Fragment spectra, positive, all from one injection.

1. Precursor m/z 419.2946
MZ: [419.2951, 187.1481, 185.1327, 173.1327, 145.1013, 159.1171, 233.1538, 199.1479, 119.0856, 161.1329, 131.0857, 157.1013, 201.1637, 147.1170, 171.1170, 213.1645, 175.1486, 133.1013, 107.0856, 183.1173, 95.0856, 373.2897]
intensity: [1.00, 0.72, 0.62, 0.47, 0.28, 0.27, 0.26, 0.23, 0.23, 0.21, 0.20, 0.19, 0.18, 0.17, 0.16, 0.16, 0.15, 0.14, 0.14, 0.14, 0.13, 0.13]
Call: Ion formula C29H39O2+; adduct and structure open. Confidence 0.91. Observed at 293 s.
Peaks: m/z 419.2951 C29H39O2+ (precursor); m/z 373.2897 C28H37+ loss of CH2O2; m/z 233.1538 C15H21O2+; m/z 213.1645 C16H21+; m/z 201.1637 C15H21+; m/z 199.1479 C15H19+; m/z 187.1481 C14H19+; m/z 185.1327 C14H17+; m/z 183.1173 C14H15+; m/z 175.1486 C13H19+; m/z 173.1327 C13H17+; m/z 171.1170 C13H15+; m/z 161.1329 C12H17+; m/z 159.1171 C12H15+; m/z 157.1013 C12H13+; m/z 147.1170 C11H15+; m/z 145.1013 C11H13+; m/z 133.1013 C10H13+; m/z 131.0857 C10H11+; m/z 119.0856 C9H11+; m/z 107.0856 C8H11+; m/z 95.0856 C7H11+

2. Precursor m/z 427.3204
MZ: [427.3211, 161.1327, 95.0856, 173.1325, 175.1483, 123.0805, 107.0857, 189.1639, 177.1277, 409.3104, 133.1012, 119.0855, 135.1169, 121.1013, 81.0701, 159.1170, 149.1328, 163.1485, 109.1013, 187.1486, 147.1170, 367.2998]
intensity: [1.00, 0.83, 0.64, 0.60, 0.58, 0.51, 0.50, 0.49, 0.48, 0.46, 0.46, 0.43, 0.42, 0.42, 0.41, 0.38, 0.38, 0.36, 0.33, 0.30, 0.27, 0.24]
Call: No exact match. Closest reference: enoxolone, CC1(C(=O)O)CCC2(C)CCC3(C)C(=CC(=O)C4C5(C)CCC(O)C(C)(C)C5CCC43C)C2C1 ([M+H-H2O]+ 453.3363), shifted by -26.0157 (-C2H2). 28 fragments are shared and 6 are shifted. Ion formula C28H43O3+. The formula is firmer than the structure. Observed at 301 s.
Peaks: m/z 427.3211 C28H43O3+ (precursor); m/z 409.3104 C28H41O2+ loss of H2O; m/z 189.1639 C14H21+; m/z 187.1486 C14H19+; m/z 175.1483 C13H19+; m/z 173.1325 C13H17+; m/z 163.1485 C12H19+; m/z 161.1327 C12H17+; m/z 159.1170 C12H15+; m/z 149.1328 C11H17+; m/z 147.1170 C11H15+; m/z 135.1169 C10H15+; m/z 133.1012 C10H13+; m/z 123.0805 C8H11O+; m/z 121.1013 C9H13+; m/z 119.0855 C9H11+; m/z 109.1013 C8H13+; m/z 107.0857 C8H11+; m/z 95.0856 C7H11+; m/z 81.0701 C6H9+

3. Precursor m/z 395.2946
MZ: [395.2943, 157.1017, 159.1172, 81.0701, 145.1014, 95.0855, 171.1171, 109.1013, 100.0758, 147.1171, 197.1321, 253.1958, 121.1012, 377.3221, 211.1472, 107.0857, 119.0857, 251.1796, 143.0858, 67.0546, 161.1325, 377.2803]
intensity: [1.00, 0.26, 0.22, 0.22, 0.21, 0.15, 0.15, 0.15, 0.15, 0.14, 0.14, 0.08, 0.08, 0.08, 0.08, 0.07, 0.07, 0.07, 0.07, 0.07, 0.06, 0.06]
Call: Ion formula C27H39O2+; adduct and structure open. Confidence 0.95. Observed at 293 s.
Peaks: m/z 395.2943 C27H39O2+ (precursor); m/z 253.1958 C19H25+; m/z 251.1796 C19H23+; m/z 197.1321 C15H17+; m/z 171.1171 C13H15+; m/z 161.1325 C12H17+; m/z 159.1172 C12H15+; m/z 157.1017 C12H13+; m/z 147.1171 C11H15+; m/z 145.1014 C11H13+; m/z 143.0858 C11H11+; m/z 121.1012 C9H13+; m/z 119.0857 C9H11+; m/z 109.1013 C8H13+; m/z 107.0857 C8H11+; m/z 95.0855 C7H11+; m/z 81.0701 C6H9+; m/z 67.0546 C5H7+

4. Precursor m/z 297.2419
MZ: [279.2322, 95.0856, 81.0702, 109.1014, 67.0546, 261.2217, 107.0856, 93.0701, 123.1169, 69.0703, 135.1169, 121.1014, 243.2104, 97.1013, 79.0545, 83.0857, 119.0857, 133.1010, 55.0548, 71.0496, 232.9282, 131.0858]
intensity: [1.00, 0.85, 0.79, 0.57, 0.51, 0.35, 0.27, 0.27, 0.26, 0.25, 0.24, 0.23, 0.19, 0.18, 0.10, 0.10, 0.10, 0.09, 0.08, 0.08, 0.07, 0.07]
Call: Ion formula C18H33O3+; adduct and structure open. Confidence 1.00. Observed at 302 s.
Peaks: m/z 279.2322 C18H31O2+ loss of H2O; m/z 261.2217 C18H29O+ loss of 2 H2O; m/z 243.2104 C18H27+ loss of 3 H2O; m/z 135.1169 C10H15+; m/z 133.1010 C10H13+; m/z 131.0858 C10H11+; m/z 123.1169 C9H15+; m/z 121.1014 C9H13+; m/z 119.0857 C9H11+; m/z 109.1014 C8H13+; m/z 107.0856 C8H11+; m/z 97.1013 C7H13+; m/z 95.0856 C7H11+; m/z 93.0701 C7H9+; m/z 83.0857 C6H11+; m/z 81.0702 C6H9+; m/z 79.0545 C6H7+; m/z 71.0496 C4H7O+; m/z 69.0703 C5H9+; m/z 67.0546 C5H7+; m/z 55.0548 C4H7+

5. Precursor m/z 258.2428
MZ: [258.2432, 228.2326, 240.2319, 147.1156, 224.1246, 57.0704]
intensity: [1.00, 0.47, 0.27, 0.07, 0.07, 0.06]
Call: Ion formula C15H32NO2+; adduct and structure open. Confidence 0.99. Observed at 311 s.
Peaks: m/z 258.2432 C15H32NO2+ (precursor); m/z 240.2319 C15H30NO+ loss of H2O; m/z 228.2326 C14H30NO+ loss of CH2O; m/z 57.0704 C4H9+
Structure candidates for C15H31NO2 [M+H]+, most likely first: 0.23 tradecamide, CN(C)C(=O)CCCCCCCCCCCCO; 0.04 12-(propylamino)dodecanoic acid, CCCNCCCCCCCCCCCC(=O)O; 0.73 other

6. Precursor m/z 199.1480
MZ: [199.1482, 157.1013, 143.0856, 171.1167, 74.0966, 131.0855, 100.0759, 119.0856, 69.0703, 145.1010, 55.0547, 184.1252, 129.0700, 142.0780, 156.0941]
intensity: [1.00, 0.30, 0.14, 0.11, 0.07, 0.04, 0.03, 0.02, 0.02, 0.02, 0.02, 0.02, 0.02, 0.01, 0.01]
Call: Ion formula C15H19+; adduct and structure open. Confidence 1.00. Observed at 296 s.
Peaks: m/z 199.1482 C15H19+ (precursor); m/z 171.1167 C13H15+ loss of C2H4; m/z 157.1013 C12H13+ loss of C3H6; m/z 145.1010 C11H13+ loss of C4H6; m/z 143.0856 C11H11+ loss of C4H8; m/z 131.0855 C10H11+ loss of C5H8; m/z 129.0700 C10H9+ loss of C5H10; m/z 119.0856 C9H11+ loss of C6H8; m/z 69.0703 C5H9+; m/z 55.0547 C4H7+

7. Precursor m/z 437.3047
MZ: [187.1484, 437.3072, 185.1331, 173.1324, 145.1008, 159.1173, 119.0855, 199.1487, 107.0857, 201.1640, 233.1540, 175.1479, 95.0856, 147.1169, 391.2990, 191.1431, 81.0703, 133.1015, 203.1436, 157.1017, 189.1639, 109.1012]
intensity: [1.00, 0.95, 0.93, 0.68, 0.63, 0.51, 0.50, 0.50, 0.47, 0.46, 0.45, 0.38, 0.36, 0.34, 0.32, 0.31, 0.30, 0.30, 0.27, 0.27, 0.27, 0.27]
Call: Ion formula C29H41O3+; adduct and structure open. Confidence 1.00. Observed at 313 s.
Peaks: m/z 437.3072 C29H41O3+ (precursor); m/z 391.2990 C28H39O+ loss of CH2O2; m/z 233.1540 C15H21O2+; m/z 203.1436 C14H19O+; m/z 201.1640 C15H21+; m/z 199.1487 C15H19+; m/z 191.1431 C13H19O+; m/z 189.1639 C14H21+; m/z 187.1484 C14H19+; m/z 185.1331 C14H17+; m/z 175.1479 C13H19+; m/z 173.1324 C13H17+; m/z 159.1173 C12H15+; m/z 157.1017 C12H13+; m/z 147.1169 C11H15+; m/z 145.1008 C11H13+; m/z 133.1015 C10H13+; m/z 119.0855 C9H11+; m/z 109.1012 C8H13+; m/z 107.0857 C8H11+; m/z 95.0856 C7H11+; m/z 81.0703 C6H9+

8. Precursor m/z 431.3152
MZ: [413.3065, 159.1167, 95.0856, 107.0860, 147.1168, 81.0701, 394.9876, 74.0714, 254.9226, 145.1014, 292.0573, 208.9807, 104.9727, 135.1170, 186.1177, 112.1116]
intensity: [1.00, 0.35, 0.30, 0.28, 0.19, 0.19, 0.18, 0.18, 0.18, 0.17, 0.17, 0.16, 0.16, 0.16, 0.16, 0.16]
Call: Ion formula C27H43O4+; adduct and structure open. Confidence 0.97. Observed at 300 s.
Peaks: m/z 413.3065 C27H41O3+ loss of H2O; m/z 159.1167 C12H15+; m/z 147.1168 C11H15+; m/z 145.1014 C11H13+; m/z 135.1170 C10H15+; m/z 107.0860 C8H11+; m/z 95.0856 C7H11+; m/z 81.0701 C6H9+

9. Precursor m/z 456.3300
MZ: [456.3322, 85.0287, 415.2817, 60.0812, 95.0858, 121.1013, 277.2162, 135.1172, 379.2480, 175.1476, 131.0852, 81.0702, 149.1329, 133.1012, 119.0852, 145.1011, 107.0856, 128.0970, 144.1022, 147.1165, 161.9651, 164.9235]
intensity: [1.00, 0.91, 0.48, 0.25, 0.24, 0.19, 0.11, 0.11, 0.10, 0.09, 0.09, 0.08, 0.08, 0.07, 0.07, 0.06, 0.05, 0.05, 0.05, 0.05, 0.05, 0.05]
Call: CAR 18:2;O2, C25H45NO6, [M+H]+; acylcarnitine by its class-specific fragments. The places of the oxygens and of any double bond are not determined. Observed at 312 s.
Peaks: m/z 456.3322 C25H46NO6+ (precursor); m/z 379.2480 C22H35O5+ loss of C3H11NO; m/z 277.2162 C18H29O2+; m/z 175.1476 C13H19+; m/z 149.1329 C11H17+; m/z 147.1165 C11H15+; m/z 145.1011 C11H13+; m/z 144.1022 C7H14NO2+; m/z 135.1172 C10H15+; m/z 133.1012 C10H13+; m/z 131.0852 C10H11+; m/z 121.1013 C9H13+; m/z 119.0852 C9H11+; m/z 107.0856 C8H11+; m/z 95.0858 C7H11+; m/z 85.0287 C4H5O2+; m/z 81.0702 C6H9+; m/z 60.0812 C3H10N+

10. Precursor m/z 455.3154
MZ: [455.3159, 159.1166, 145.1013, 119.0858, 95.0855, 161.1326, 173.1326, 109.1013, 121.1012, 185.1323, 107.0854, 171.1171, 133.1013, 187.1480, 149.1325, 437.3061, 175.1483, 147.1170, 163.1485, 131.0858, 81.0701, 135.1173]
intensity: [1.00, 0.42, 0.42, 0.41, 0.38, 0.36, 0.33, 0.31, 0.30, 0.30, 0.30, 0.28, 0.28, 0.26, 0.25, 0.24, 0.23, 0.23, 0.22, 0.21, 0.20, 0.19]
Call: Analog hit: Asiatic Acid | CC1CCC2(C(=O)O)CCC3(C)C(=CCC4C5(C)CC(O)C(O)C(C)(CO)C5CCC43C)C2C1C | [M+H-H2O]+ | delta -16.0313 | -CH4. 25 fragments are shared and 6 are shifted. That gives C29H43O4+. The formula is firmer than the structure. Observed at 303 s.
Peaks: m/z 455.3159 C29H43O4+ (precursor); m/z 437.3061 C29H41O3+ loss of H2O; m/z 187.1480 C14H19+; m/z 185.1323 C14H17+; m/z 175.1483 C13H19+; m/z 173.1326 C13H17+; m/z 171.1171 C13H15+; m/z 163.1485 C12H19+; m/z 161.1326 C12H17+; m/z 159.1166 C12H15+; m/z 149.1325 C11H17+; m/z 147.1170 C11H15+; m/z 145.1013 C11H13+; m/z 135.1173 C10H15+; m/z 133.1013 C10H13+; m/z 131.0858 C10H11+; m/z 121.1012 C9H13+; m/z 119.0858 C9H11+; m/z 109.1013 C8H13+; m/z 107.0854 C8H11+; m/z 95.0855 C7H11+; m/z 81.0701 C6H9+

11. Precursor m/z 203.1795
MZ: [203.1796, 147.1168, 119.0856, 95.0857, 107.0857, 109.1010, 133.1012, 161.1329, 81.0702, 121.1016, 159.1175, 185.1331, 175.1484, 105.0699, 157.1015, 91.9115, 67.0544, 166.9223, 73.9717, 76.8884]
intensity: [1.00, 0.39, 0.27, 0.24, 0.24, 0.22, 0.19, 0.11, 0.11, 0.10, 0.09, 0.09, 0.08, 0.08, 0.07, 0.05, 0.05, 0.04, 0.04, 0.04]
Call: Ion formula C15H23+; adduct and structure open. Confidence 1.00. Observed at 302 s.
Peaks: m/z 203.1796 C15H23+ (precursor); m/z 175.1484 C13H19+ loss of C2H4; m/z 161.1329 C12H17+ loss of C3H6; m/z 159.1175 C12H15+ loss of C3H8; m/z 147.1168 C11H15+ loss of C4H8; m/z 133.1012 C10H13+ loss of C5H10; m/z 121.1016 C9H13+ loss of C6H10; m/z 119.0856 C9H11+ loss of C6H12; m/z 109.1010 C8H13+ loss of C7H10; m/z 107.0857 C8H11+ loss of C7H12; m/z 105.0699 C8H9+ loss of C7H14; m/z 95.0857 C7H11+; m/z 81.0702 C6H9+; m/z 67.0544 C5H7+

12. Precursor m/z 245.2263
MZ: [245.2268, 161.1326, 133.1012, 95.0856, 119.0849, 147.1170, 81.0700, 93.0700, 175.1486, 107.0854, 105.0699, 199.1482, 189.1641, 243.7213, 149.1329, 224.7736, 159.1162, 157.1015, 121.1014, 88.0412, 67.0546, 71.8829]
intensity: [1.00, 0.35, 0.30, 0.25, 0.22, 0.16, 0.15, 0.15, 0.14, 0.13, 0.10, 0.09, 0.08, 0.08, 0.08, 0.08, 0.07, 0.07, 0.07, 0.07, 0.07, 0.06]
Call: Ion formula C18H29+; adduct and structure open. Confidence 1.00. Observed at 310 s.
Peaks: m/z 245.2268 C18H29+ (precursor); m/z 189.1641 C14H21+ loss of C4H8; m/z 175.1486 C13H19+ loss of C5H10; m/z 161.1326 C12H17+ loss of C6H12; m/z 159.1162 C12H15+ loss of C6H14; m/z 149.1329 C11H17+ loss of C7H12; m/z 147.1170 C11H15+ loss of C7H14; m/z 133.1012 C10H13+; m/z 121.1014 C9H13+; m/z 119.0849 C9H11+; m/z 107.0854 C8H11+; m/z 105.0699 C8H9+; m/z 95.0856 C7H11+; m/z 93.0700 C7H9+; m/z 81.0700 C6H9+; m/z 67.0546 C5H7+
Structure candidates for C18H30O [M+H-H2O]+, most likely first: 0.30 octadeca-7,9,12,15-tetraen-6-ol, CCC=CCC=CCC=CC=CC(O)CCCCC; 0.19 octadeca-6,10,12,15-tetraen-9-ol, CCC=CCC=CC=CC(O)CC=CCCCCC; 0.08 octadeca-4,6,9,12-tetraen-3-ol, CCCCCC=CCC=CCC=CC=CC(O)CC; 0.04 octadeca-3,5,9,12-tetraen-7-ol, CCC=CC=CC(O)CC=CCC=CCCCCC; 0.39 other

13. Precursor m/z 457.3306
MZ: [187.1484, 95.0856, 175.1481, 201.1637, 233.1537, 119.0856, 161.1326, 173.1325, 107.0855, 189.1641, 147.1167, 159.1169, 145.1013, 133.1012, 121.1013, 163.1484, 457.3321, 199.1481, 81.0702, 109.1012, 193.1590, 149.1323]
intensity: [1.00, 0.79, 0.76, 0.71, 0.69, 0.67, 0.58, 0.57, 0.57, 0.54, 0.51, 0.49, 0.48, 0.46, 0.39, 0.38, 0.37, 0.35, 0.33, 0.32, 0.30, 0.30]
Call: Ion formula C29H45O4+; adduct and structure open. Confidence 1.00. Observed at 296 s.
Peaks: m/z 457.3321 C29H45O4+ (precursor); m/z 233.1537 C15H21O2+; m/z 201.1637 C15H21+; m/z 199.1481 C15H19+; m/z 193.1590 C13H21O+; m/z 189.1641 C14H21+; m/z 187.1484 C14H19+; m/z 175.1481 C13H19+; m/z 173.1325 C13H17+; m/z 163.1484 C12H19+; m/z 161.1326 C12H17+; m/z 159.1169 C12H15+; m/z 149.1323 C11H17+; m/z 147.1167 C11H15+; m/z 145.1013 C11H13+; m/z 133.1012 C10H13+; m/z 121.1013 C9H13+; m/z 119.0856 C9H11+; m/z 109.1012 C8H13+; m/z 107.0855 C8H11+; m/z 95.0856 C7H11+; m/z 81.0702 C6H9+

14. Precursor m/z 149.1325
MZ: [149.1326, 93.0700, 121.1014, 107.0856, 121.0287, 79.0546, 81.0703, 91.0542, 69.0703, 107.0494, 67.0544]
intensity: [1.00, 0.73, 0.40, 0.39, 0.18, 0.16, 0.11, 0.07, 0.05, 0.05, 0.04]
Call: Ion formula C11H17+; adduct and structure open. Confidence 1.00. Observed at 303 s.
Peaks: m/z 149.1326 C11H17+ (precursor); m/z 121.1014 C9H13+ loss of C2H4; m/z 107.0856 C8H11+ loss of C3H6; m/z 93.0700 C7H9+ loss of C4H8; m/z 91.0542 C7H7+ loss of C4H10; m/z 81.0703 C6H9+ loss of C5H8; m/z 79.0546 C6H7+ loss of C5H10; m/z 69.0703 C5H9+ loss of C6H8; m/z 67.0544 C5H7+ loss of C6H10

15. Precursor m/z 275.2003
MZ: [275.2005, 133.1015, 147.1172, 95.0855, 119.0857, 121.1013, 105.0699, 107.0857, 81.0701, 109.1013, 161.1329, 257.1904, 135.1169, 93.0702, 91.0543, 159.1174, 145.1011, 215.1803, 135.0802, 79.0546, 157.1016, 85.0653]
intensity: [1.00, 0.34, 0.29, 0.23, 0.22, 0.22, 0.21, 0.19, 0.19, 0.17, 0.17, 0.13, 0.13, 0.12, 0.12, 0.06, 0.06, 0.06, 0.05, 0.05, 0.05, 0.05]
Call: Ion formula C18H27O2+; adduct and structure open. Class: Fatty Acyls. Confidence 1.00. Observed at 311 s.
Peaks: m/z 275.2005 C18H27O2+ (precursor); m/z 257.1904 C18H25O+ loss of H2O; m/z 215.1803 C16H23+ loss of C2H4O2; m/z 161.1329 C12H17+; m/z 159.1174 C12H15+; m/z 157.1016 C12H13+; m/z 147.1172 C11H15+; m/z 145.1011 C11H13+; m/z 135.1169 C10H15+; m/z 135.0802 C9H11O+; m/z 133.1015 C10H13+; m/z 121.1013 C9H13+; m/z 119.0857 C9H11+; m/z 109.1013 C8H13+; m/z 107.0857 C8H11+; m/z 105.0699 C8H9+; m/z 95.0855 C7H11+; m/z 93.0702 C7H9+; m/z 91.0543 C7H7+; m/z 85.0653 C5H9O+; m/z 81.0701 C6H9+; m/z 79.0546 C6H7+

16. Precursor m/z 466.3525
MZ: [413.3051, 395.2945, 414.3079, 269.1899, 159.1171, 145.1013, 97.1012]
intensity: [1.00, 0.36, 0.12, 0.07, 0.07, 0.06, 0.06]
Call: Likely formula C27H44O5 ([M+NH4]+, ion C27H48NO5+). Confidence 0.92. Observed at 293 s.
Peaks: m/z 413.3051 C27H41O3+ loss of 2 H2O + NH3; m/z 395.2945 C27H39O2+ loss of H9NO3; m/z 159.1171 C12H15+; m/z 145.1013 C11H13+; m/z 97.1012 C7H13+
Structure candidates for C27H44O5 [M+NH4]+, most likely first: 0.14 7beta,12alpha-Dihydroxy-3-oxo-5beta-cholestan-26-oic acid, CC(CCCC(C)C1CCC2C3C(O)CC4CC(=O)CCC4(C)C3CC(O)C12C)C(=O)O; 0.86 other

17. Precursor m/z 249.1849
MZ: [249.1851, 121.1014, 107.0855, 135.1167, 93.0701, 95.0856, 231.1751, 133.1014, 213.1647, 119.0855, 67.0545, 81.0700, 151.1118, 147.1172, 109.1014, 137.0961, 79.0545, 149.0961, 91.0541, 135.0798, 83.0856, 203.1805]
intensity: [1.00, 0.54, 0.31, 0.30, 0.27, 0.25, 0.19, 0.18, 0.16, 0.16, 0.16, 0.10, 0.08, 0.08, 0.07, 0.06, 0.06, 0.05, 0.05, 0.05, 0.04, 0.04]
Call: Ion formula C16H25O2+; adduct and structure open. Confidence 1.00. Observed at 311 s.
Peaks: m/z 249.1851 C16H25O2+ (precursor); m/z 231.1751 C16H23O+ loss of H2O; m/z 213.1647 C16H21+ loss of 2 H2O; m/z 203.1805 C15H23+ loss of CH2O2; m/z 151.1118 C10H15O+ loss of C6H10O; m/z 149.0961 C10H13O+; m/z 147.1172 C11H15+; m/z 137.0961 C9H13O+; m/z 135.1167 C10H15+; m/z 135.0798 C9H11O+; m/z 133.1014 C10H13+; m/z 121.1014 C9H13+; m/z 119.0855 C9H11+; m/z 109.1014 C8H13+; m/z 107.0855 C8H11+; m/z 95.0856 C7H11+; m/z 93.0701 C7H9+; m/z 91.0541 C7H7+; m/z 83.0856 C6H11+; m/z 81.0700 C6H9+; m/z 79.0545 C6H7+; m/z 67.0545 C5H7+

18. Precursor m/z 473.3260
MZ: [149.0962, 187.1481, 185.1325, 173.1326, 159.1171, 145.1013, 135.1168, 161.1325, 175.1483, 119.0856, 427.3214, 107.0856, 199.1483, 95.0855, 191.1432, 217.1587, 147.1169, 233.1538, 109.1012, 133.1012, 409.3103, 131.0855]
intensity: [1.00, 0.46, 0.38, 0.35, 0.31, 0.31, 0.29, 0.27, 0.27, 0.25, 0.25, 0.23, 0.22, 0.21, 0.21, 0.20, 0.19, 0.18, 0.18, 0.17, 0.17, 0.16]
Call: Level 3: related to the [M+H]+ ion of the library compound, C=C(C)C1CCC2(C(=O)O)CCC3(C)C(CCC4C5(C)CCC(=O)C(C)(C)C5C(O)CC43C)C12, with +O -CH2 (+1.9793 Da). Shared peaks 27, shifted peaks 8. Ion C29H45O5+, neutral C29H44O5. The formula is firmer than the structure. Observed at 294 s.
Peaks: m/z 409.3103 C28H41O2+ loss of CH2O2 + H2O; m/z 233.1538 C15H21O2+; m/z 217.1587 C15H21O+; m/z 199.1483 C15H19+; m/z 191.1432 C13H19O+; m/z 187.1481 C14H19+; m/z 185.1325 C14H17+; m/z 175.1483 C13H19+; m/z 173.1326 C13H17+; m/z 161.1325 C12H17+; m/z 159.1171 C12H15+; m/z 149.0962 C10H13O+; m/z 147.1169 C11H15+; m/z 145.1013 C11H13+; m/z 135.1168 C10H15+; m/z 133.1012 C10H13+; m/z 131.0855 C10H11+; m/z 119.0856 C9H11+; m/z 109.1012 C8H13+; m/z 107.0856 C8H11+; m/z 95.0855 C7H11+

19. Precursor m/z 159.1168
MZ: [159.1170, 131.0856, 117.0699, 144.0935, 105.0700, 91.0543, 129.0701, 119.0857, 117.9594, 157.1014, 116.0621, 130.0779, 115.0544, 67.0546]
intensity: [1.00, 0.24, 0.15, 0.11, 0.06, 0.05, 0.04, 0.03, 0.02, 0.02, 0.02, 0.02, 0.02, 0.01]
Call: Ion formula C12H15+; adduct and structure open. Possibly formed in the source. Confidence 1.00. Observed at 294 s.
Peaks: m/z 159.1170 C12H15+ (precursor); m/z 144.0935 C11H12+•; m/z 131.0856 C10H11+ loss of C2H4; m/z 129.0701 C10H9+ loss of C2H6; m/z 119.0857 C9H11+ loss of C3H4; m/z 117.0699 C9H9+ loss of C3H6; m/z 115.0544 C9H7+ loss of C3H8; m/z 105.0700 C8H9+ loss of C4H6; m/z 91.0543 C7H7+ loss of C5H8; m/z 67.0546 C5H7+ loss of C7H8

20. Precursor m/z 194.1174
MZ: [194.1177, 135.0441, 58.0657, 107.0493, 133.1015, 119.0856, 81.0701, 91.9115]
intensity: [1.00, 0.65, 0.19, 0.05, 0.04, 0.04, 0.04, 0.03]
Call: Ion formula C11H16NO2+; adduct and structure open. Confidence 1.00. Observed at 296 s.
Peaks: m/z 194.1177 C11H16NO2+ (precursor); m/z 135.0441 C8H7O2+ loss of C3H9N; m/z 133.1015 C10H13+ loss of CH3NO2; m/z 119.0856 C9H11+ loss of C2H5NO2; m/z 107.0493 C7H7O+ loss of C4H9NO; m/z 81.0701 C6H9+; m/z 58.0657 C3H8N+
Structure candidates for C11H16NO2 [M]+, most likely first: 0.30 (4-carboxyphenyl)methyl-trimethylazanium, C[N+](C)(C)Cc1ccc(C(=O)O)cc1; 0.70 other

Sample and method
Organism or sample type: Mus musculus
Instrument: Q Exactive
Preparation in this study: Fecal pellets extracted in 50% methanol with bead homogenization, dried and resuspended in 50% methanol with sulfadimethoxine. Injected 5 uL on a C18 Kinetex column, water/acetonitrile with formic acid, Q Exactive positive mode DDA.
This injection: material: feces; strain: C57BL/6N; latitude and longitude as deposited: 40.10 N, 107.25 W; method: C18 reverse phase, positive mode, Q Exactive; time: day -1; setting: chronic disruption of rhythms; social defeat: SHC; treatment: heat-killed Mycobacterium vaccae immunization (vs vehicle)
Project: ONR Primary - Stool
MassIVE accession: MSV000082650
